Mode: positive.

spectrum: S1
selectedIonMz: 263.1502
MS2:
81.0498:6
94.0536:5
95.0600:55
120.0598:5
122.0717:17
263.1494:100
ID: Unknown. It comes off at 2.4 min.

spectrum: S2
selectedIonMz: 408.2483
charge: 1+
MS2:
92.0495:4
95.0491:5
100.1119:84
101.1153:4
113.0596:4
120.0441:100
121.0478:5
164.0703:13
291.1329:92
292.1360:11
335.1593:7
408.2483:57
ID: C21H34N3O5+; most likely C21H33N3O5 as [M+H]+. No structure assigned. Likely class: Benzene and substituted derivatives. (p = 0.94). It comes off at 3.5 min.
Annotated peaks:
95.0491: C6H7O+
100.1119: C6H14N+
113.0596: C6H9O2+
120.0441: C7H6NO+
164.0703: C9H10NO2+
291.1329: C15H19N2O4+
335.1593: C17H23N2O5+ loss of C4H11N
408.2483: C21H34N3O5+ (precursor)

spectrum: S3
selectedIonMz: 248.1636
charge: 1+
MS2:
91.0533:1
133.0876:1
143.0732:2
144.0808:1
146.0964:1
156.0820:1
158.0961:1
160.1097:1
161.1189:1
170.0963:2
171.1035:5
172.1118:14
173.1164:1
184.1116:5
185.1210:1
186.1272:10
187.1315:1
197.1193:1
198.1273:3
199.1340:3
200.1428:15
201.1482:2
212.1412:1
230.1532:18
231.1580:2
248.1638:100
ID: C15H22NO2+; most likely C15H21NO2 as [M+H]+. No structure assigned. (p = 0.97). It comes off at 3.6 min.
Annotated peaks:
144.0808: C10H10N+
158.0961: C11H12N+ loss of C4H10O2
170.0963: C12H12N+ loss of C3H10O2
171.1035: C12H13N+•
172.1118: C12H14N+ loss of C3H8O2
184.1116: C13H14N+ loss of C2H8O2
186.1272: C13H16N+ loss of C2H6O2
198.1273: C14H16N+ loss of CH6O2
199.1340: C14H17N+•
200.1428: C14H18N+ loss of CH4O2
212.1412: C15H18N+ loss of 2 H2O
230.1532: C15H20NO+ loss of H2O
248.1638: C15H22NO2+ (precursor)

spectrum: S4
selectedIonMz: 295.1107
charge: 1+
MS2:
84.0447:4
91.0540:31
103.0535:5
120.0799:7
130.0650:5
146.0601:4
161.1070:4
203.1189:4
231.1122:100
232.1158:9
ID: C14H19N2O3S+; most likely C14H18N2O3S as [M+H]+. No structure assigned. (p = 0.99). It comes off at 3.3 min.
Annotated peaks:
91.0540: C7H7+
103.0535: C8H7+
120.0799: C8H10N+
130.0650: C9H8N+
146.0601: C9H8NO+
161.1070: C10H13N2+
231.1122: C13H15N2O2+ loss of CH4OS

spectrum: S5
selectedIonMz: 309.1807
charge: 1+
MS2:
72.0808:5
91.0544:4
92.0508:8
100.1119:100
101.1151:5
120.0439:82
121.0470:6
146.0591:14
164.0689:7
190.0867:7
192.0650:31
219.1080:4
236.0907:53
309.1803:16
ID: C16H25N2O4+; most likely C16H24N2O4 as [M+H]+. No structure assigned. (p = 0.98). It comes off at 3.4 min.
Chance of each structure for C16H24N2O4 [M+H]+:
CCN(CC)CCOC(=O)c1ccc(NC(=O)C(C)O)cc1 (in silico) 0.22
other 0.78
Annotated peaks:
72.0808: C4H10N+
100.1119: C6H14N+
120.0439: C7H6NO+
146.0591: C9H8NO+
164.0689: C9H10NO2+
190.0867: C11H12NO2+
192.0650: C10H10NO3+
236.0907: C12H14NO4+ loss of C4H11N
309.1803: C16H25N2O4+ (precursor)

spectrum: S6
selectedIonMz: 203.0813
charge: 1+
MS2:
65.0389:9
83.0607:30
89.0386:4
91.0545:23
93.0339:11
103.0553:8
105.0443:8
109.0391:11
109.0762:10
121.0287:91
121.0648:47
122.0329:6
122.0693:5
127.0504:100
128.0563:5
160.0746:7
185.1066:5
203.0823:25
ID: The ion is C11H11N2O2+. (p = 0.90). It comes off at 2.5 min.
Annotated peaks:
65.0389: C5H5+
83.0607: C4H7N2+
89.0386: C7H5+
91.0545: C7H7+
93.0339: C6H5O+
105.0443: C6H5N2+ loss of C5H6O2
109.0391: C5H5N2O+ loss of C6H6O
121.0287: C7H5O2+ loss of C4H6N2
121.0648: C8H9O+ loss of C3H2N2O
127.0504: C5H7N2O2+ loss of C6H4
160.0746: C10H10NO+ loss of HNCO
203.0823: C11H11N2O2+ (precursor)

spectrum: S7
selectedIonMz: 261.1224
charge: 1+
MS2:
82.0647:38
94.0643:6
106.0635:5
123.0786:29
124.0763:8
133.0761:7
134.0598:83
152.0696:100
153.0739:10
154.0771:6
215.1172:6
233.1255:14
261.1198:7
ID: The ion is C14H17N2O3+. (p = 0.99). It comes off at 3.4 min.
Annotated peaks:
82.0647: C5H8N+
94.0643: C6H8N+
124.0763: C7H10NO+
133.0761: C8H9N2+
134.0598: C8H8NO+
152.0696: C8H10NO2+
215.1172: C13H15N2O+ loss of CH2O2
261.1198: C14H17N2O3+ (precursor)

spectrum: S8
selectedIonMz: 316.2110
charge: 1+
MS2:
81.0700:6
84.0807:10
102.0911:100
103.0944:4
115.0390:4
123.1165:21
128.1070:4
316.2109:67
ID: C16H30NO5+; most likely C16H29NO5 as [M+H]+. No structure assigned. Likely class: Fatty Acyls. (p = 0.92). It comes off at 3.5 min.
Chance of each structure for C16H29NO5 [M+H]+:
COC(=O)CCC(=O)OCCN1C(C)(C)CC(O)CC1(C)C 0.11
CC1(C)CC(OC(=O)CCCC(=O)O)CC(C)(C)N1CCO (in silico) 0.03
COC(=O)CCC(=O)OC1CC(C)(C)N(CCO)C(C)(C)C1 (in silico) 0.03
other 0.83
Annotated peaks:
81.0700: C6H9+
84.0807: C5H10N+
102.0911: C5H12NO+
115.0390: C5H7O3+
123.1165: C9H15+
316.2109: C16H30NO5+ (precursor)

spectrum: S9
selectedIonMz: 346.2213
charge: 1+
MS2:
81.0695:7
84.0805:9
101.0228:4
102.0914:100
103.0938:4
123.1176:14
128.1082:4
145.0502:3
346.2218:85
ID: C17H32NO6+; most likely C17H31NO6 as [M+H]+. No structure assigned. (p = 0.99). It comes off at 2.6 min.
Chance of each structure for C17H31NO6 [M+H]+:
CC1(C)CC(OC(=O)CCC(=O)OCCO)CC(C)(C)N1CCO (in silico) 0.16
CC1(C)CC(OCCOC(=O)CCC(=O)O)CC(C)(C)N1CCO (in silico) 0.05
other 0.79
Annotated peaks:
81.0695: C6H9+
84.0805: C5H10N+
102.0914: C5H12NO+
123.1176: C9H15+
346.2218: C17H32NO6+ (precursor)

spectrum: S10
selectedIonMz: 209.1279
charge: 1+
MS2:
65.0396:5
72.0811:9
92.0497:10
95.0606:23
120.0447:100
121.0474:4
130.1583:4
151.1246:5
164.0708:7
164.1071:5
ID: The ion is C11H17N2O2+. (p = 0.98). It comes off at 2.9 min.
Annotated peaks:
72.0811: C4H10N+
92.0497: C6H6N+
95.0606: C5H7N2+
120.0447: C7H6NO+ loss of C4H11NO
164.0708: C9H10NO2+ loss of C2H7N
164.1071: C10H14NO+ loss of CH3NO

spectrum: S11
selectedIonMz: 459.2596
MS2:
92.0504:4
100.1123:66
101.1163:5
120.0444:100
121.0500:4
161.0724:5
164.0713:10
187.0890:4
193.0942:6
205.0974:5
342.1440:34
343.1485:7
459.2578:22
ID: Not annotated. It comes off at 3.6 min.

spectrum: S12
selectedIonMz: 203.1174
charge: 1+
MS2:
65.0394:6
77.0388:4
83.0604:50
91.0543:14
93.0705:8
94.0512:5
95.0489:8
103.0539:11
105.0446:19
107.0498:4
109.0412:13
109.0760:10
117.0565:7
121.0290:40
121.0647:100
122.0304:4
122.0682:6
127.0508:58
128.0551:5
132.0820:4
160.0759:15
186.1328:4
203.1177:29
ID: The ion is C12H15N2O+. (p = 0.98). It comes off at 2.5 min.
Annotated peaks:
65.0394: C5H5+
83.0604: C4H7N2+
91.0543: C7H7+
93.0705: C7H9+
95.0489: C6H7O+
103.0539: C8H7+
105.0446: C6H5N2+ loss of C6H10O
109.0760: C6H9N2+ loss of C6H6O
121.0647: C8H9O+ loss of C4H6N2
160.0759: C10H10NO+ loss of C2H5N
203.1177: C12H15N2O+ (precursor)

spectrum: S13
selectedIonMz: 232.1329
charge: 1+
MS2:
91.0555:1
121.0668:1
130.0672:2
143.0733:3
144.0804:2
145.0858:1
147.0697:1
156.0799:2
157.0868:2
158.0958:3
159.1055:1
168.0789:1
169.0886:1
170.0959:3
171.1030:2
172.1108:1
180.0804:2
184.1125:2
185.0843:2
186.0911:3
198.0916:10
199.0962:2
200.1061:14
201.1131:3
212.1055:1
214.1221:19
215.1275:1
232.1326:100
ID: C14H18NO2+; most likely C14H17NO2 as [M+H]+. No structure assigned. (p = 0.90). It comes off at 3.7 min.
Annotated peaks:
143.0733: C10H9N+•
144.0804: C10H10N+ loss of C4H8O2
156.0799: C11H10N+ loss of C3H8O2
158.0958: C11H12N+ loss of C3H6O2
170.0959: C12H12N+ loss of C2H6O2
171.1030: C12H13N+•
172.1108: C12H14N+ loss of C2H4O2
180.0804: C13H10N+ loss of CH8O2
184.1125: C13H14N+ loss of CH4O2
186.0911: C12H12NO+ loss of C2H6O
198.0916: C13H12NO+ loss of CH6O
200.1061: C13H14NO+ loss of CH4O
201.1131: C13H15NO+•
214.1221: C14H16NO+ loss of H2O
232.1326: C14H18NO2+ (precursor)

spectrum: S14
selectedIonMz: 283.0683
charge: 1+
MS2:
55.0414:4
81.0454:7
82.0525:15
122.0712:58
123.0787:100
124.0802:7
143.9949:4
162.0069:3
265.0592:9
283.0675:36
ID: C11H15N4OS2+; most likely C11H14N4OS2 as [M+H]+. No structure assigned. (p = 0.92). It comes off at 2.5 min.
Chance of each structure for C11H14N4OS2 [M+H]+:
Cc1ncc(Cn2c(C)c(CO)sc2=S)c(N)n1 (in silico) 0.23
other 0.77
Annotated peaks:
81.0454: C4H5N2+
122.0712: C6H8N3+
123.0787: C6H9N3+•
283.0675: C11H15N4OS2+ (precursor)

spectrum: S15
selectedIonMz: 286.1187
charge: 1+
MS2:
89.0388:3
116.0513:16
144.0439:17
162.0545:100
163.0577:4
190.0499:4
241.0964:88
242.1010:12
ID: C15H16N3O3+; most likely C15H15N3O3 as [M+H]+. No structure assigned. (p = 0.98). It comes off at 3.6 min.
Chance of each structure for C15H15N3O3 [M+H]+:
NC(=O)C1CCCN1C(=O)c1cc(=O)c2ccccc2[nH]1 (in silico) 0.10
other 0.90
Annotated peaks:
144.0439: C9H6NO+
162.0545: C9H8NO2+
190.0499: C10H8NO3+ loss of C5H8N2
241.0964: C14H13N2O2+ loss of CH3NO

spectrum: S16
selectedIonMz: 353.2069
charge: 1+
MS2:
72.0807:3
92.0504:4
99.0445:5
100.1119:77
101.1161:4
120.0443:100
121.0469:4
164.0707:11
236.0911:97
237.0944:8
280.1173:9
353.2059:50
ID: C18H29N2O5+; most likely C18H28N2O5 as [M+H]+. No structure assigned. (p = 0.95). It comes off at 2.8 min.
Annotated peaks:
92.0504: C6H6N+
99.0445: C5H7O2+
100.1119: C6H14N+
120.0443: C7H6NO+
164.0707: C9H10NO2+
236.0911: C12H14NO4+
280.1173: C14H18NO5+ loss of C4H11N
353.2059: C18H29N2O5+ (precursor)

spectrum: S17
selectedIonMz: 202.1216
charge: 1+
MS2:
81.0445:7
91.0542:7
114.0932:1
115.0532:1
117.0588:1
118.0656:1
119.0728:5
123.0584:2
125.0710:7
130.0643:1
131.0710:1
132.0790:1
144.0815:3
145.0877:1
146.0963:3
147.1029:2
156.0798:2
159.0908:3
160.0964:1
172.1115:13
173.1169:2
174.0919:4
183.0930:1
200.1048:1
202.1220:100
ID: The ion is C13H16NO+. (p = 0.98). It comes off at 3.2 min.
Annotated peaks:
91.0542: C7H7+
115.0532: C9H7+ loss of C4H9NO
118.0656: C8H8N+ loss of C5H8O
119.0728: C8H9N+•
130.0643: C9H8N+ loss of C4H8O
144.0815: C10H10N+ loss of C3H6O
146.0963: C10H12N+ loss of C3H4O
147.1029: C10H13N+•
156.0798: C11H10N+ loss of C2H6O
172.1115: C12H14N+ loss of CH2O
174.0919: C11H12NO+ loss of C2H4
202.1220: C13H16NO+ (precursor)

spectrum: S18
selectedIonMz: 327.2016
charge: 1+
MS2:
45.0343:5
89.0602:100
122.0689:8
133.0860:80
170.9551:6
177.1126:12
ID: C14H30O8, seen as [M+H]+; assigned to heptaethylene glycol, OCCOCCOCCOCCOCCOCCOCCO. Likely class: Organooxygen compounds. (p = 0.96). It comes off at 3.6 min.
Chance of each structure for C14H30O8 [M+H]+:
heptaethylene glycol, OCCOCCOCCOCCOCCOCCOCCO 0.96
other 0.04
Annotated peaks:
45.0343: C2H5O+
89.0602: C4H9O2+
133.0860: C6H13O3+
177.1126: C8H17O4+

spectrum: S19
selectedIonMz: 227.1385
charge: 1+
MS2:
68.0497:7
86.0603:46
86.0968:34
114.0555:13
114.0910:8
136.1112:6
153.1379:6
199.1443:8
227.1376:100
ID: [M+H]+, C11H18N2O3, CC(C)CC1NC(=O)C2CC(O)CN2C1=O, cyclo(L-Leu-L-4-Hyp) [level 2] Regioisomers cannot be ruled out by MS2. (Organic acids and derivatives / Carboxylic acids and derivatives). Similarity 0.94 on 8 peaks. It comes off at 3.4 min.
Annotated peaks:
68.0497: C4H6N+
86.0603: C4H8NO+
86.0968: C5H12N+
114.0555: C5H8NO2+
114.0910: C6H12NO+
136.1112: C9H14N+ loss of C2H5NO3
153.1379: C9H17N2+ loss of C2H2O3
199.1443: C10H19N2O2+ loss of CO
227.1376: C11H19N2O3+ (precursor)

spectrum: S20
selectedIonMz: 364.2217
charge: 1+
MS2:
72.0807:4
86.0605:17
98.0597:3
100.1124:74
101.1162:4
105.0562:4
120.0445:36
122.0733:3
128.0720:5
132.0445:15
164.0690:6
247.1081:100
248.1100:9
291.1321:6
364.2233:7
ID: C19H30N3O4+; most likely C19H29N3O4 as [M+H]+. No structure assigned. Likely class: Benzene and substituted derivatives. (p = 0.97). It comes off at 3.7 min.
Annotated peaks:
86.0605: C4H8NO+
100.1124: C6H14N+
120.0445: C7H6NO+
132.0445: C8H6NO+
164.0690: C9H10NO2+
247.1081: C13H15N2O3+
291.1321: C15H19N2O4+ loss of C4H11N
364.2233: C19H30N3O4+ (precursor)

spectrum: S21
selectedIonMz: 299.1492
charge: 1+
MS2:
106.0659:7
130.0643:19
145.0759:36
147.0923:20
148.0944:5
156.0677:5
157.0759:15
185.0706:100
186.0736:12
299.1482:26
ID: Tentative composition C16H19N4O2+. (p = 0.59). It comes off at 2.5 min.
Annotated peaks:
106.0659: C7H8N+
130.0643: C9H8N+
145.0759: C9H9N2+
147.0923: C9H11N2+
157.0759: C10H9N2+
185.0706: C11H9N2O+
299.1482: C16H19N4O2+ (precursor)

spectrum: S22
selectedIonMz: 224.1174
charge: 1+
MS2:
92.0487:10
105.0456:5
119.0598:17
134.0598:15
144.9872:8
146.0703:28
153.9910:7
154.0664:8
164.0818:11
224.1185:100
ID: The ion is C14H14N3+. (p = 0.98). It comes off at 3.6 min.
Annotated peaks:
92.0487: C6H6N+
105.0456: C6H5N2+
119.0598: C7H7N2+
146.0703: C8H8N3+ loss of C6H6
224.1185: C14H14N3+ (precursor)

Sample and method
Species: Streptomyces sp. BRA-346
MS platform: ESI-qQTOF Impact II
This injection: medium: A1 medium; dose: 100 uM; treatment: procaine
Dataset: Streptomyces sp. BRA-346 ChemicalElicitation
